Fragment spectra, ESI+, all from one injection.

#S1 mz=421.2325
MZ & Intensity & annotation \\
67.0543 & 1.1 &  \\
89.8982 & 1.0 &  \\
95.0852 & 1.4 &  \\
141.0885 & 2.2 & C6H14NaO2+ \\
146.9816 & 41.4 & C2H5NaO4P+ \\
203.0442 & 8.6 & C6H13NaO4P+ \\
221.0547 & 12.3 & C6H15NaO5P+ \\
321.1072 & 1.7 & C11H23NaO7P+ \\
321.1431 & 37.3 & C12H27NaO6P+ \\
339.1594 & 13.6 &  \\
341.0637 & 1.3 &  \\
341.2644 & 1.4 &  \\
357.1715 & 13.2 &  \\
380.1870 & 2.8 &  \\
392.9659 & 1.4 &  \\
421.2307 & 100.0 & C18H39NaO7P+ (precursor) \\
Result: Likely formula C18H39O7P ([M+Na]+, ion C18H39NaO7P+). Likely class: Organic phosphoric acids and derivatives. Retention time: 6.6 min.
Possible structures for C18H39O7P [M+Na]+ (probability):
Tri(butoxyethyl)phosphate, CCCCOCCOP(=O)(OCCOCCCC)OCCOCCCC (0.17)
not listed (0.83)

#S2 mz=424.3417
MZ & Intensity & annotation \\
55.0547 & 3.7 &  \\
60.0812 & 14.9 & C3H10N+ \\
67.0546 & 2.3 &  \\
69.0701 & 7.4 & C5H9+ \\
81.0700 & 3.8 &  \\
83.0856 & 5.4 & C6H11+ \\
85.0285 & 100.0 & C4H5O2+ \\
95.0856 & 3.2 &  \\
97.1013 & 3.5 &  \\
144.1021 & 3.9 &  \\
424.3420 & 40.6 & C25H46NO4+ (precursor) \\
Result: Composition C25H46NO4+; not identified further. Likely class: Fatty Acyls. Retention time: 6.5 min.

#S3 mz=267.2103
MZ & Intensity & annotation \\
55.0547 & 22.5 & C4H7+ \\
57.0703 & 22.3 & C4H9+ \\
67.0546 & 36.7 & C5H7+ \\
69.0702 & 43.1 & C5H9+ \\
71.0494 & 12.7 &  \\
71.0859 & 9.5 & C5H11+ \\
81.0700 & 73.2 & C6H9+ \\
83.0857 & 56.1 & C6H11+ \\
85.0648 & 5.9 &  \\
85.1014 & 6.7 & C6H13+ \\
93.0698 & 15.4 & C7H9+ \\
95.0492 & 19.0 &  \\
95.0855 & 100.0 & C7H11+ \\
96.0525 & 11.7 &  \\
97.1012 & 30.3 & C7H13+ \\
105.0697 & 5.2 & C8H9+ \\
107.0856 & 11.5 & C8H11+ \\
109.1012 & 56.7 & C8H13+ \\
111.1169 & 11.1 & C8H15+ \\
119.0857 & 5.2 & C9H11+ \\
121.1010 & 13.1 & C9H13+ \\
123.1167 & 19.0 & C9H15+ \\
133.1014 & 6.6 & C10H13+ \\
135.1167 & 20.1 & C10H15+ \\
137.1322 & 8.2 & C10H17+ \\
141.0695 & 8.5 & C11H9+ \\
147.1160 & 6.9 & C11H15+ \\
149.1325 & 18.4 & C11H17+ \\
161.1326 & 5.0 & C12H17+ \\
183.1168 & 13.0 & C14H15+ loss of C6H12 \\
197.1337 & 6.7 &  \\
211.1482 & 5.6 & C16H19+ loss of C4H8 \\
225.1849 & 7.4 &  \\
231.2102 & 8.0 &  \\
249.2210 & 12.3 &  \\
267.2094 & 25.2 & C20H27+ (precursor) \\
Result: Composition C20H27+; not identified further. Retention time: 6.6 min.

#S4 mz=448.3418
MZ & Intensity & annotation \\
55.0547 & 4.5 & C4H7+ \\
57.0705 & 3.0 & C4H9+ \\
60.0812 & 20.3 & C3H10N+ \\
67.0545 & 15.7 & C5H7+ \\
69.0701 & 4.7 & C5H9+ \\
79.0543 & 7.7 & C6H7+ \\
81.0700 & 21.3 & C6H9+ \\
85.0284 & 100.0 & C4H5O2+ \\
91.0544 & 3.7 & C7H7+ \\
93.0697 & 19.3 & C7H9+ \\
95.0853 & 15.2 & C7H11+ \\
105.0695 & 2.4 & C8H9+ \\
107.0857 & 4.7 & C8H11+ \\
109.1011 & 2.5 & C8H13+ \\
119.0857 & 8.3 & C9H11+ \\
121.1007 & 9.8 & C9H13+ \\
129.0695 & 2.5 &  \\
131.0852 & 3.9 & C10H11+ \\
133.1011 & 4.8 & C10H13+ \\
134.1154 & 2.4 &  \\
135.1170 & 3.4 & C10H15+ \\
136.1121 & 10.5 &  \\
144.1017 & 4.1 & C7H14NO2+ \\
145.1015 & 4.1 & C11H13+ \\
147.1170 & 4.9 & C11H15+ \\
157.0497 & 3.1 & C7H9O4+ \\
166.1485 & 2.7 &  \\
171.1165 & 2.5 & C13H15+ \\
185.1323 & 2.2 & C14H17+ \\
254.1988 & 2.3 &  \\
255.2029 & 2.7 &  \\
273.2131 & 3.0 &  \\
309.1728 & 2.2 &  \\
327.1841 & 2.3 &  \\
370.1906 & 2.9 &  \\
448.3387 & 69.7 & C27H46NO4+ (precursor) \\
Result: C27H45NO4, seen as [M+H]+: CAR 20:4. The chain is known only by its carbons and double bonds. Retention time: 6.5 min.

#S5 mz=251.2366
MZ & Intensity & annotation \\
55.0547 & 27.9 & C4H7+ \\
57.0340 & 3.8 & C3H5O+ \\
57.0703 & 33.7 & C4H9+ \\
67.0545 & 38.3 & C5H7+ \\
69.0701 & 67.3 & C5H9+ \\
71.0494 & 4.2 & C4H7O+ \\
71.0857 & 16.3 & C5H11+ \\
79.0543 & 11.1 & C6H7+ \\
81.0337 & 19.8 &  \\
81.0700 & 58.8 & C6H9+ \\
83.0856 & 68.1 & C6H11+ \\
85.1012 & 7.3 & C6H13+ \\
93.0698 & 29.5 & C7H9+ \\
95.0854 & 68.0 & C7H11+ \\
97.0648 & 14.4 & C6H9O+ \\
97.1011 & 52.2 & C7H13+ \\
99.0802 & 7.7 & C6H11O+ \\
107.0855 & 22.8 & C8H11+ \\
109.1011 & 40.9 & C8H13+ \\
111.0802 & 10.6 & C7H11O+ \\
111.1170 & 16.5 & C8H15+ \\
121.1010 & 44.5 & C9H13+ \\
123.1164 & 17.5 & C9H15+ \\
125.0963 & 7.4 & C8H13O+ \\
127.1112 & 3.5 & C8H15O+ \\
133.0646 & 4.1 &  \\
135.1167 & 46.6 & C10H15+ \\
137.1324 & 14.8 & C10H17+ \\
139.1115 & 4.3 & C9H15O+ \\
149.1327 & 34.7 & C11H17+ \\
151.1477 & 12.7 & C11H19+ \\
163.1478 & 23.8 & C12H19+ loss of C5H12O \\
177.1639 & 14.9 & C13H21+ loss of C4H10O \\
233.2262 & 60.3 & C17H29+ loss of H2O \\
234.2296 & 4.9 &  \\
251.2367 & 100.0 & C17H31O+ (precursor) \\
Result: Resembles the [M+H-H2O]+ spectrum of FA 18:1 (m/z 265.2526); the precursor differs by -CH2. That gives C17H31O+. Retention time: 6.5 min.

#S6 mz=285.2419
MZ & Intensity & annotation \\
55.0547 & 12.4 & C4H7+ \\
57.0339 & 28.7 & C3H5O+ \\
57.0704 & 80.5 & C4H9+ \\
67.0545 & 26.5 & C5H7+ \\
69.0701 & 51.6 & C5H9+ \\
71.0494 & 8.7 & C4H7O+ \\
71.0858 & 57.5 & C5H11+ \\
81.0701 & 66.0 & C6H9+ \\
83.0856 & 62.6 & C6H11+ \\
85.0648 & 7.3 & C5H9O+ \\
85.1010 & 30.6 & C6H13+ \\
93.0700 & 12.5 & C7H9+ \\
95.0491 & 34.2 & C6H7O+ \\
95.0855 & 100.0 & C7H11+ \\
96.0525 & 10.8 &  \\
97.1012 & 44.2 & C7H13+ \\
107.0850 & 8.1 & C8H11+ \\
109.1015 & 52.4 & C8H13+ \\
111.1167 & 32.9 & C8H15+ \\
117.0701 & 7.1 & C9H9+ \\
119.0855 & 11.6 & C9H11+ \\
121.1008 & 15.0 & C9H13+ \\
123.1164 & 29.9 & C9H15+ \\
129.0698 & 28.8 &  \\
131.0855 & 10.3 & C10H11+ \\
135.1172 & 12.1 & C10H15+ \\
145.1008 & 11.1 & C11H13+ \\
149.1328 & 10.6 & C11H17+ \\
157.1013 & 27.8 &  \\
169.1012 & 13.3 &  \\
171.1168 & 16.2 &  \\
183.1168 & 16.3 &  \\
201.1285 & 11.3 &  \\
201.1636 & 10.3 & C15H21+ loss of C2H12O3 \\
241.1947 & 15.6 &  \\
267.2101 & 44.3 &  \\
Result: Composition C17H33O3+; not identified further. Retention time: 6.7 min.

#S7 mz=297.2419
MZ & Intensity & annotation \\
55.0547 & 9.8 & C4H7+ \\
57.0703 & 22.6 & C4H9+ \\
67.0545 & 21.2 & C5H7+ \\
69.0702 & 20.7 & C5H9+ \\
71.0494 & 14.7 & C4H7O+ \\
71.0858 & 14.7 & C5H11+ \\
79.0544 & 10.1 & C6H7+ \\
81.0700 & 41.5 & C6H9+ \\
83.0856 & 19.3 & C6H11+ \\
84.9598 & 6.3 &  \\
85.0648 & 11.1 & C5H9O+ \\
85.1011 & 6.3 & C6H13+ \\
93.0698 & 17.3 & C7H9+ \\
95.0855 & 51.7 & C7H11+ \\
97.0647 & 10.3 & C6H9O+ \\
97.1011 & 20.5 & C7H13+ \\
99.0804 & 6.9 & C6H11O+ \\
107.0854 & 15.3 & C8H11+ \\
109.1011 & 31.3 & C8H13+ \\
111.0803 & 6.5 & C7H11O+ \\
111.1169 & 7.1 & C8H15+ \\
113.0957 & 6.3 & C7H13O+ \\
119.0855 & 9.8 & C9H11+ \\
121.1012 & 19.6 & C9H13+ \\
123.1167 & 13.7 & C9H15+ \\
133.1011 & 10.7 & C10H13+ \\
135.1166 & 17.8 & C10H15+ \\
137.1324 & 7.6 & C10H17+ \\
147.1169 & 9.0 & C11H15+ \\
149.1325 & 6.5 & C11H17+ \\
232.9276 & 15.9 &  \\
250.9387 & 6.8 &  \\
257.2101 & 7.1 & C15H29O3+ loss of C3H4 \\
261.2216 & 6.8 & C18H29O+ loss of 2 H2O \\
279.2314 & 100.0 & C18H31O2+ loss of H2O \\
280.2344 & 10.1 &  \\
Result: Composition C18H33O3+; not identified further. Retention time: 6.5 min.

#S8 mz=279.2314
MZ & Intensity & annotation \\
57.0703 & 29.9 & C4H9+ \\
67.0545 & 32.9 & C5H7+ \\
69.0702 & 15.2 & C5H9+ \\
71.0494 & 17.6 & C4H7O+ \\
71.0858 & 16.9 & C5H11+ \\
79.0543 & 12.4 & C6H7+ \\
81.0700 & 46.9 & C6H9+ \\
83.0856 & 11.3 & C6H11+ \\
85.1012 & 11.0 & C6H13+ \\
93.0699 & 23.7 & C7H9+ \\
95.0855 & 53.2 & C7H11+ \\
97.0647 & 15.4 & C6H9O+ \\
99.0440 & 11.1 & C5H7O2+ \\
99.0804 & 9.7 & C6H11O+ \\
105.0698 & 15.5 & C8H9+ \\
107.0855 & 23.0 & C8H11+ \\
109.1012 & 25.8 & C8H13+ \\
113.0961 & 11.1 & C7H13O+ \\
119.0854 & 13.6 & C9H11+ \\
121.0649 & 9.4 & C8H9O+ \\
121.1011 & 26.7 & C9H13+ \\
123.0803 & 19.2 & C8H11O+ \\
123.1167 & 10.9 & C9H15+ \\
131.0855 & 9.2 & C10H11+ \\
133.1009 & 15.1 & C10H13+ \\
135.0804 & 11.8 & C9H11O+ \\
135.1168 & 16.8 & C10H15+ \\
147.1167 & 12.5 & C11H15+ \\
149.0961 & 26.2 & C10H13O+ \\
149.1322 & 9.3 & C11H17+ \\
163.1116 & 9.3 & C11H15O+ \\
219.2109 & 9.9 & C16H27+ loss of C2H4O2 \\
221.1900 & 10.3 & C15H25O+ loss of C3H6O \\
243.2104 & 13.1 & C18H27+ loss of 2 H2O \\
261.2211 & 27.6 & C18H29O+ loss of H2O \\
279.2313 & 100.0 & C18H31O2+ (precursor) \\
Result: Composition C18H31O2+; not identified further. Retention time: 6.5 min.

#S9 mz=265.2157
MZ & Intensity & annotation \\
57.0703 & 21.8 & C4H9+ \\
67.0546 & 14.0 & C5H7+ \\
69.0702 & 9.5 & C5H9+ \\
71.0494 & 3.1 &  \\
71.0858 & 16.4 & C5H11+ \\
81.0701 & 27.8 & C6H9+ \\
83.0857 & 11.2 & C6H11+ \\
91.0537 & 2.7 &  \\
93.0697 & 11.2 & C7H9+ \\
95.0491 & 100.0 & C6H7O+ \\
95.0854 & 22.3 & C7H11+ \\
97.0650 & 4.6 & C6H9O+ \\
97.1014 & 4.2 & C7H13+ \\
99.0438 & 4.4 & C5H7O2+ \\
105.0695 & 2.5 &  \\
107.0855 & 12.8 & C8H11+ \\
109.0645 & 4.9 & C7H9O+ \\
109.1010 & 14.2 & C8H13+ \\
111.0804 & 3.6 &  \\
119.0856 & 3.4 &  \\
121.1012 & 12.8 & C9H13+ \\
123.1167 & 5.1 & C9H15+ \\
125.0955 & 2.6 &  \\
131.0861 & 3.2 &  \\
133.1011 & 3.6 &  \\
135.1167 & 10.1 & C10H15+ \\
141.1273 & 8.3 & C9H17O+ \\
149.0961 & 4.2 & C10H13O+ \\
149.1322 & 3.6 &  \\
163.1482 & 4.4 & C12H19+ \\
205.1586 & 8.4 & C14H21O+ loss of C3H8O \\
207.1742 & 17.7 & C14H23O+ loss of C3H6O \\
224.1984 & 2.8 &  \\
247.2045 & 2.6 &  \\
247.2418 & 3.6 &  \\
265.2157 & 18.9 & C17H29O2+ (precursor) \\
Result: Composition C17H29O2+; not identified further. Retention time: 6.7 min.

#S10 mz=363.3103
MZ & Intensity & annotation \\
57.0703 & 30.7 & C4H9+ \\
69.0701 & 4.6 & C5H9+ \\
71.0858 & 28.1 & C5H11+ \\
73.0650 & 4.5 & C4H9O+ \\
81.0702 & 2.6 &  \\
83.0857 & 2.4 & C6H11+ \\
85.1013 & 17.1 & C6H13+ \\
89.0597 & 100.0 &  \\
90.0632 & 2.6 &  \\
95.0857 & 2.9 &  \\
97.1011 & 3.1 & C7H13+ \\
107.0703 & 6.1 & C4H11O3+ \\
130.0862 & 3.2 &  \\
133.0859 & 32.2 &  \\
151.0969 & 4.2 & C6H15O4+ \\
177.1122 & 6.2 &  \\
195.1224 & 15.2 & C8H19O5+ \\
345.1916 & 4.0 &  \\
Result: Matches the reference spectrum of 3,6,9,12-Tetraoxatetracosan-1-ol. Formula C20H42O5, ion [M+H]+, structure C(CCCCCCC)CCCCOCCOCCOCCOCCO. Chain, branch and double-bond positions are not determined. Retention time: 6.6 min.

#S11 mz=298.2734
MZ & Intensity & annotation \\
55.0547 & 19.8 & C4H7+ \\
57.0704 & 50.2 & C4H9+ \\
67.0545 & 39.2 & C5H7+ \\
69.0702 & 44.6 & C5H9+ \\
71.0858 & 54.7 & C5H11+ \\
81.0700 & 83.9 & C6H9+ \\
83.0856 & 53.3 & C6H11+ \\
85.0650 & 10.1 & C5H9O+ \\
85.1012 & 39.2 & C6H13+ \\
93.0699 & 19.0 & C7H9+ \\
95.0854 & 100.0 & C7H11+ \\
97.1012 & 50.0 & C7H13+ \\
107.0857 & 16.5 & C8H11+ \\
109.1012 & 49.8 & C8H13+ \\
111.0805 & 10.3 & C7H11O+ \\
111.1168 & 19.0 & C8H15+ \\
113.0961 & 11.9 & C7H13O+ \\
119.0854 & 15.5 & C9H11+ \\
121.1010 & 23.0 & C9H13+ \\
123.1167 & 27.0 & C9H15+ \\
133.1012 & 17.9 & C10H13+ \\
135.1168 & 14.6 & C10H15+ \\
137.1326 & 17.7 & C10H17+ \\
147.1166 & 16.6 & C11H15+ \\
149.1323 & 14.4 & C11H17+ \\
155.1429 & 43.4 & C10H19O+ \\
161.1321 & 13.5 & C12H17+ \\
163.1481 & 9.9 & C12H19+ \\
175.1477 & 10.0 &  \\
245.2261 & 36.3 & C18H29+ loss of 2 H2O + NH3 \\
253.2520 & 10.8 & C17H33O+ loss of CH3NO \\
263.2370 & 28.1 & C18H31O+ loss of H2O + NH3 \\
279.2315 & 32.0 &  \\
280.2351 & 13.9 &  \\
281.2466 & 12.7 & C18H33O2+ loss of NH3 \\
298.2730 & 16.3 & C18H36NO2+ (precursor) \\
Result: Composition C18H36NO2+; not identified further. Retention time: 6.6 min.

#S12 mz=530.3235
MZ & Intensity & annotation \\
55.0546 & 4.4 & C4H7+ \\
57.0702 & 4.2 & C4H9+ \\
62.0604 & 89.7 & C2H8NO+ \\
67.0545 & 30.0 & C5H7+ \\
69.0700 & 6.6 & C5H9+ \\
79.0545 & 8.0 & C6H7+ \\
81.0700 & 32.3 & C6H9+ \\
83.0856 & 5.7 & C6H11+ \\
89.0601 & 3.8 &  \\
91.0543 & 9.2 & C7H7+ \\
93.0697 & 22.6 & C7H9+ \\
95.0854 & 31.4 & C7H11+ \\
98.9841 & 8.9 & H4O4P+ \\
105.0700 & 18.4 & C8H9+ \\
107.0855 & 6.6 & C8H11+ \\
109.1013 & 16.1 & C8H13+ \\
117.0696 & 7.9 & C9H9+ \\
119.0854 & 20.4 & C9H11+ \\
121.1011 & 19.4 & C9H13+ \\
127.8579 & 3.8 &  \\
131.0854 & 6.8 & C10H11+ \\
133.1014 & 8.1 & C10H13+ \\
145.1011 & 4.7 & C11H13+ \\
147.1169 & 7.8 & C11H15+ \\
157.1013 & 5.1 & C12H13+ \\
159.1166 & 5.0 & C12H15+ \\
173.0211 & 6.5 & C3H10O6P+ \\
173.1331 & 4.2 & C13H17+ \\
175.1491 & 5.0 &  \\
216.0637 & 6.5 & C5H15NO6P+ \\
269.0554 & 3.9 &  \\
297.2554 & 4.2 &  \\
315.2660 & 5.4 &  \\
358.3129 & 13.8 &  \\
389.3056 & 100.0 & C25H41O3+ \\
Result: [M+H]+ of LPE 22:4, C27H48NO7P (rule-based lipid annotation). The chain is known only by its carbons and double bonds. Retention time: 6.5 min.

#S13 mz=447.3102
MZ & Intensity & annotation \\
81.0699 & 3.8 &  \\
95.0854 & 4.0 & C7H11+ \\
99.0442 & 6.5 & C5H7O2+ \\
121.1011 & 4.0 &  \\
133.1008 & 2.1 &  \\
145.1009 & 4.9 & C11H13+ \\
147.1169 & 13.6 & C11H15+ \\
159.1166 & 9.5 & C12H15+ \\
161.1323 & 14.4 & C12H17+ \\
173.1328 & 8.2 & C13H17+ \\
255.2105 & 94.3 & C19H27+ \\
256.2143 & 7.2 &  \\
273.2208 & 100.0 & C19H29O+ \\
274.2231 & 8.7 &  \\
411.2905 & 3.4 &  \\
447.3144 & 16.5 & C27H43O5+ (precursor) \\
Result: Composition C27H43O5+; not identified further. Likely class: Steroids and steroid derivatives. Retention time: 6.6 min.

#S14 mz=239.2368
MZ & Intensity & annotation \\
55.0547 & 19.8 & C4H7+ \\
56.9651 & 2.9 &  \\
57.0703 & 26.2 & C4H9+ \\
67.0546 & 42.9 & C5H7+ \\
69.0701 & 34.8 & C5H9+ \\
71.0493 & 3.9 &  \\
71.0858 & 10.2 & C5H11+ \\
81.0700 & 65.4 & C6H9+ \\
83.0857 & 41.6 & C6H11+ \\
84.0893 & 3.0 &  \\
85.0648 & 3.0 &  \\
85.1013 & 3.5 &  \\
89.0596 & 12.4 &  \\
93.0699 & 3.1 &  \\
95.0855 & 100.0 & C7H11+ \\
96.0890 & 6.5 &  \\
97.1011 & 19.1 & C7H13+ \\
99.0805 & 4.2 & C6H11O+ \\
109.1012 & 42.8 & C8H13+ \\
111.1165 & 2.9 &  \\
115.9575 & 3.2 &  \\
119.0858 & 2.2 &  \\
121.1011 & 4.1 & C9H13+ \\
123.1167 & 16.3 & C9H15+ \\
124.9997 & 2.5 &  \\
133.0865 & 2.7 &  \\
137.1325 & 12.2 & C10H17+ \\
147.1167 & 2.2 &  \\
165.1271 & 2.5 &  \\
177.1038 & 3.7 &  \\
179.1432 & 3.8 &  \\
186.1077 & 3.7 &  \\
190.1130 & 2.2 &  \\
221.1898 & 6.5 &  \\
221.2260 & 3.0 &  \\
239.2355 & 2.2 & C16H31O+ (precursor) \\
Result: Composition C16H31O+; not identified further. Retention time: 6.5 min.

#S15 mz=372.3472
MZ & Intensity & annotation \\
55.0547 & 28.7 & C4H7+ \\
57.0703 & 47.8 & C4H9+ \\
67.0545 & 25.8 & C5H7+ \\
69.0702 & 77.7 & C5H9+ \\
71.0858 & 43.9 & C5H11+ \\
81.0700 & 61.7 & C6H9+ \\
83.0856 & 88.9 & C6H11+ \\
85.1011 & 17.1 & C6H13+ \\
93.0699 & 10.7 & C7H9+ \\
95.0855 & 61.9 & C7H11+ \\
97.1012 & 100.0 & C7H13+ \\
107.0855 & 10.8 & C8H11+ \\
109.1011 & 38.8 & C8H13+ \\
111.0803 & 7.5 & C7H11O+ \\
111.1167 & 49.8 & C8H15+ \\
119.0854 & 10.7 &  \\
121.1012 & 19.2 & C9H13+ \\
123.1166 & 24.6 & C9H15+ \\
125.1325 & 15.4 & C9H17+ \\
133.1009 & 15.4 &  \\
135.1167 & 19.5 & C10H15+ \\
137.1323 & 9.2 & C10H17+ \\
141.1270 & 7.3 &  \\
147.1166 & 12.4 &  \\
149.1325 & 13.5 & C11H17+ \\
161.1325 & 15.1 &  \\
165.1276 & 7.3 &  \\
175.1480 & 15.3 &  \\
179.1431 & 7.5 &  \\
189.1632 & 8.8 &  \\
301.2888 & 16.6 &  \\
319.2990 & 31.2 &  \\
336.3273 & 9.4 &  \\
337.3090 & 7.5 & C22H41O2+ loss of H2O + NH3 \\
354.3363 & 13.6 &  \\
355.3192 & 12.4 & C22H43O3+ loss of NH3 \\
Result: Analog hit: FA 22:1 amide | [M+H]+ | delta +34.0055 | +H2O2. Formula C22H45NO3, [M+H]+. Treat the relationship as a lead only. Retention time: 6.6 min.

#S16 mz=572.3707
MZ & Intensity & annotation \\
60.0812 & 7.2 & C3H10N+ \\
86.0965 & 22.3 & C5H12N+ \\
104.1069 & 89.5 & C5H14NO+ \\
124.9996 & 7.7 & C2H6O4P+ \\
184.0732 & 100.0 & C5H15NO4P+ \\
185.0767 & 2.0 &  \\
554.3596 & 3.3 &  \\
572.3695 & 5.8 & C30H55NO7P+ (precursor) \\
Result: lysophosphatidylcholine; LPC 22:4; C30H54NO7P; [M+H]+. The chain is known only by its carbons and double bonds. Retention time: 6.5 min.

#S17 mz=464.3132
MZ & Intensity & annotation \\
55.0547 & 4.3 & C4H7+ \\
56.0499 & 3.2 &  \\
58.0656 & 3.6 &  \\
67.0546 & 7.1 & C5H7+ \\
69.0338 & 3.2 &  \\
69.0703 & 6.0 & C5H9+ \\
70.0654 & 3.8 &  \\
81.0700 & 10.8 & C6H9+ \\
83.0857 & 5.5 & C6H11+ \\
84.0808 & 9.7 & C5H10N+ \\
93.0698 & 2.6 &  \\
95.0854 & 11.0 & C7H11+ \\
97.1012 & 4.9 & C7H13+ \\
98.0963 & 2.3 &  \\
98.9842 & 6.0 & H4O4P+ \\
109.1012 & 4.9 & C8H13+ \\
121.1011 & 2.6 &  \\
129.0544 & 2.4 &  \\
142.0262 & 4.2 & C2H9NO4P+ \\
155.0102 & 5.1 & C3H8O5P+ \\
173.0203 & 4.9 & C3H10O6P+ \\
292.2994 & 100.0 & C20H38N+ \\
293.3028 & 10.9 &  \\
310.3098 & 69.7 & C20H40NO+ \\
311.3132 & 7.2 &  \\
385.2925 & 49.4 &  \\
390.2749 & 9.3 &  \\
446.3026 & 27.1 & C23H45NO5P+ loss of H2O \\
447.3064 & 2.7 &  \\
464.3133 & 32.3 & C23H47NO6P+ (precursor) \\
Result: Likely formula C23H46NO6P ([M+H]+, ion C23H47NO6P+). Likely class: Glycerophospholipids. Retention time: 6.6 min.
Possible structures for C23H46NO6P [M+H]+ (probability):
CCCCCC=CCC=CCCCCCCCCNCCOP(=O)(O)OCC(O)CO (in silico) (0.13)
not listed (0.87)

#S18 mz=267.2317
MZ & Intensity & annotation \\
55.0546 & 14.9 & C4H7+ \\
57.0704 & 19.9 & C4H9+ \\
67.0545 & 23.0 & C5H7+ \\
69.0703 & 30.3 & C5H9+ \\
71.0494 & 10.8 & C4H7O+ \\
71.0859 & 11.6 & C5H11+ \\
81.0700 & 41.0 & C6H9+ \\
83.0857 & 29.0 & C6H11+ \\
85.1013 & 4.5 & C6H13+ \\
91.0543 & 4.4 & C7H7+ \\
93.0699 & 8.8 & C7H9+ \\
95.0491 & 100.0 & C6H7O+ \\
95.0855 & 57.5 & C7H11+ \\
96.0525 & 57.9 &  \\
96.0888 & 4.0 &  \\
97.1012 & 18.4 & C7H13+ \\
99.0439 & 8.5 & C5H7O2+ \\
107.0854 & 9.4 & C8H11+ \\
109.1012 & 35.3 & C8H13+ \\
111.1168 & 7.4 & C8H15+ \\
119.0856 & 3.8 &  \\
121.1012 & 13.0 & C9H13+ \\
123.1162 & 13.3 & C9H15+ \\
133.1011 & 8.8 & C10H13+ \\
135.1167 & 11.2 & C10H15+ \\
149.0123 & 9.2 &  \\
149.1326 & 7.2 & C11H17+ \\
206.1247 & 7.1 &  \\
207.1750 & 8.6 & C14H23O+ loss of C3H8O \\
208.1777 & 23.1 &  \\
215.1304 & 10.4 &  \\
221.1910 & 7.3 &  \\
225.1852 & 11.8 & C14H25O2+ loss of C3H6 \\
249.1849 & 6.5 &  \\
249.2209 & 7.7 & C17H29O+ loss of H2O \\
267.2317 & 8.7 & C17H31O2+ (precursor) \\
Result: Composition C17H31O2+; not identified further. Retention time: 6.7 min.

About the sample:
Species: Mus musculus
Acquired on: Q Exactive
Study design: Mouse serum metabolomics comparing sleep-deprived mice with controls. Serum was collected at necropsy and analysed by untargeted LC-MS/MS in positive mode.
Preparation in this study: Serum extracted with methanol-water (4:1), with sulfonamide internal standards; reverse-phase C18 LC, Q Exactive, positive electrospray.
Sample metadata: method: C18 reverse phase, positive mode, Q Exactive; treatment: sleep deprivation; strain: C57BL/6N; extract: methanol-water (4:1); material: serum
Project: ONR Primary - plasma
